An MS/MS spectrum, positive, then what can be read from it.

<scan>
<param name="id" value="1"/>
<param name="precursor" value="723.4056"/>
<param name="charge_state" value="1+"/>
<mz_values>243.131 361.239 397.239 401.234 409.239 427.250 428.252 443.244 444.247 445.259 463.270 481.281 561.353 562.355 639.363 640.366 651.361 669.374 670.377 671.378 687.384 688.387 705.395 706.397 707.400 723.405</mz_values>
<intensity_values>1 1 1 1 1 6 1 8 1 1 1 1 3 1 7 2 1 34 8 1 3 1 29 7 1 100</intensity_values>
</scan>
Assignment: Ion C42H52FN6O4+; neutral C42H51FN6O4, RDBE 20; structure open. RT = 1.8 min.
Assigned peaks: 481.281 C27H37N4O4+ | 669.374 C42H46FN6O+ (3 H2O lost) | 687.384 C42H48FN6O2+ (2 H2O lost) | 705.395 C42H50FN6O3+ (H2O lost) | 723.405 C42H52FN6O4+ (precursor)

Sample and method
Sample origin: Streptomyces sp. S29 and Aspergillus niger
Mass spectrometer: Bruker maXis II
Preparation in this study: Sec-butanol extracts of ISP2 cultures, desferrioxamine-rich fractions, LC-MS on a Bruker maXis II.
Treatment: co-culture with Aspergillus niger
Medium: ISP2
Dataset: Lupine rhizosphere culture collection - Streptomyces sp. S29 coculture dataset
